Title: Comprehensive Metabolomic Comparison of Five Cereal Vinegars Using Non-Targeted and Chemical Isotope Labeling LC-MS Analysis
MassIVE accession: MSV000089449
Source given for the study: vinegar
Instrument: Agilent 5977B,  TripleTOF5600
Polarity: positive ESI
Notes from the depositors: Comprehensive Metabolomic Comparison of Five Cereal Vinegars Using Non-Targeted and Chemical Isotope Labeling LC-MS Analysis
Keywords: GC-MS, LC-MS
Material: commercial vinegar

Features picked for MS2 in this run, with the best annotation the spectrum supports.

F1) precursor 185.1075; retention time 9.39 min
56.0508   2
57.9345   3
68.0506   5 "C4H6N+"
77.0360   4
77.0440   2
77.0570   2
84.9620   4
89.0353   2
90.0476   4
91.0552   4 "C7H7+"
102.0540   2
115.0531   18
117.0553   3
126.0426   2
127.0509   4
128.0509   3
128.0599   7
129.0598   6
130.0657   5 "C9H8N+"
139.0514   5
140.0467   4
140.0576   2
141.0578   3
141.0690   6 "C11H9+"
142.0661   15 "C10H8N+"
143.0737   19 "C10H9N+•"
144.0821   56 "C10H10N+"
153.0598   2
156.0817   4 "C11H10N+"
166.0625   6
167.0739   38 "C12H9N+•"
168.0813   18 "C12H10N+"
169.0775   23 "C11H9N2+"
170.0851   8 "C11H10N2+•"
183.0930   7
185.1077   100 "C12H13N2+ precursor"
-> The ion is C12H13N2+.

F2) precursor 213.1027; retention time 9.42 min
89.0401   3
115.0535   21 "C9H7+"
140.0501   20 "C10H6N+"
142.0706   3
155.0717   2
166.0636   5
167.0635   21
168.0675   3
169.0747   5
193.0763   12
194.0838   4
195.0921   100 "C13H11N2+"
213.1062   4
-> C13H13N2O+; most likely C13H12N2O as [M+H]+. No structure assigned. Likely class: Harmala alkaloids.
Ranked candidates for C13H12N2O [M+H]+: 0.49 Cordysinin C, CC(O)c1nccc2c1[nH]c1ccccc12; 0.07 2-(9H-beta-Carbolin-1-yl)ethanol, OCCc1nccc2c1[nH]c1ccccc12; 0.06 2-(1H-perimidin-2-yl)ethanol, OCCC1=Nc2cccc3cccc(c23)N1; 0.05 1-(1H-perimidin-2-yl)ethanol, CC(O)C1=Nc2cccc3cccc(c23)N1; 0.33 none of these

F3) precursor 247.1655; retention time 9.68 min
56.0582   3
58.0668   2
60.0462   37
69.0702   17 "C5H9+"
84.0829   5
86.0972   100 "C5H12N+"
98.9725   4
128.1090   7
155.1204   2
160.1325   40 "C8H18NO2+"
170.9984   4
173.1285   43 "C8H17N2O2+"
201.0020   7
-> C11H23N2O4+; most likely C11H22N2O4 as [M+H]+. No structure assigned. Likely class: Carboxylic acids and derivatives.
Ranked candidates for C11H22N2O4 [M+H]+: 0.19 CCOC(=O)C(NC(=O)C(N)CO)C(C)CC (in silico); 0.81 none of these

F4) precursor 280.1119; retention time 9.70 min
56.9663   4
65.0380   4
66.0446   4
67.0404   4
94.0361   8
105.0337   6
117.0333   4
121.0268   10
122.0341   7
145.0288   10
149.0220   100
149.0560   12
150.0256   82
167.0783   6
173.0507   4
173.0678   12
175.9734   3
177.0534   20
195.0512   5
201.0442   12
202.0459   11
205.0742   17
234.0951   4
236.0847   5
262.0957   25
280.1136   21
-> Unassigned.

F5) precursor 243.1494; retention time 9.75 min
77.0401   2
86.0610   2
115.0548   5 "C9H7+"
117.0638   6
127.0546   8 "C10H7+"
128.0602   19
129.0694   4 "C10H9+"
130.0652   14 "C9H8N+"
141.0689   3
142.0642   5 "C10H8N+"
143.0735   36 "C10H9N+•"
144.0808   100 "C10H10N+"
152.0611   3
153.0689   3
154.0646   25 "C11H8N+"
155.0726   19 "C11H9N+•"
156.0794   8
157.0898   2
158.0963   28 "C11H12N+"
167.0718   13
168.0791   22
169.0885   4
170.0969   48 "C12H12N+"
171.0905   4
172.1089   2
180.0800   3
181.0880   4
182.0947   5
196.1123   5 "C14H14N+"
200.1095   3
210.1147   3
214.1219   4
215.1163   3
225.1375   6 "C15H17N2+"
226.1210   2
243.1500   39 "C15H19N2O+ precursor"
-> The ion is C15H19N2O+.

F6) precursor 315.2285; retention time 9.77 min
55.9374   2
69.0691   7 "C5H9+"
70.0648   11 "C4H8N+"
85.0893   5
88.0772   10
91.0502   8 "C2H7N2O2+"
120.0832   6
136.1142   10
156.1387   100 "C9H18NO+"
315.2286   24 "C16H31N2O4+ precursor"
-> C16H31N2O4+; most likely C16H30N2O4 as [M+H]+. No structure assigned. Likely class: Carboxylic acids and derivatives.

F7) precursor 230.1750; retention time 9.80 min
69.0737   13
70.0656   40 "C4H8N+"
72.9395   14
85.0894   54
86.0639   15
88.0749   8 "C4H10NO+"
94.0670   16
96.0870   5
100.0761   24 "C5H10NO+"
111.0742   11
156.1299   20
156.1377   100 "C9H18NO+"
212.0983   23
-> C12H24NO3+; most likely C12H23NO3 as [M+H]+. No structure assigned.

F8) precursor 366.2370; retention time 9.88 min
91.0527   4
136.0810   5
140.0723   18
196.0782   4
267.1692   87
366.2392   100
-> C17H33N3NaO4+; most likely C17H33N3O4 as [M+Na]+. No structure assigned.

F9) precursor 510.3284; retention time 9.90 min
69.0710   2
70.0668   23
86.0965   13 "C5H12N+"
116.0700   6 "C5H10NO2+"
141.0905   2
141.1040   8
169.0950   15 "C6H11N5O+•"
183.1525   3
199.1791   19
213.1239   100 "C10H17N2O3+"
227.1753   10 "C12H23N2O2+"
284.1663   15
298.2182   3
395.2522   2
-> C25H44N5O6+; most likely C25H43N5O6 as [M+H]+. No structure assigned. Likely class: Polypeptides.

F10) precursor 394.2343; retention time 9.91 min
56.0513   5
69.0730   7
86.0970   29 "C5H12N+"
91.0558   4
119.0496   15 "C8H7O+"
136.0756   100 "C8H10NO+"
143.0673   10
158.0943   5
166.9943   5
170.1019   17
234.1133   3
249.1521   37 "C18H19N+•"
264.1337   13 "C13H18N3O3+"
277.1609   3
281.1538   22 "C19H21O2+"
-> C20H32N3O5+; most likely C20H31N3O5 as [M+H]+. No structure assigned.

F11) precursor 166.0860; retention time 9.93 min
51.0276   12
56.9698   4
72.9423   11
73.0683   4
77.0410   56
80.0551   11
91.0550   22 "C7H7+"
93.0608   4
93.0727   3
103.0553   65 "C8H7+"
107.0499   9 "C7H7O+"
118.0688   3
120.0803   100 "C8H10N+"
-> Best ion formula, uncertain: C9H12NO2+. May be an in-source fragment.

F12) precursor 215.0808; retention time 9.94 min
51.0270   4
56.9658   5
77.0406   8
89.0402   11
91.0571   9
97.9696   6
115.0538   37 "C9H7+"
116.0506   8 "C8H6N+"
127.0548   7 "C10H7+"
128.0502   23 "C9H6N+"
132.0713   7
140.9091   24
141.0607   12
142.0556   19
142.0662   29 "C10H8N+"
143.0608   48 "C9H7N2+"
144.0744   7
144.0841   5
154.0571   12
154.0716   10
155.0655   8
168.0722   27
169.0768   100 "C11H9N2+"
171.0920   16 "C11H11N2+"
186.0912   5
197.0663   23
197.0887   8
215.0809   28 "C12H11N2O2+ precursor"
-> C12H11N2O2+; most likely C12H10N2O2 as [M+H]+. No structure assigned.
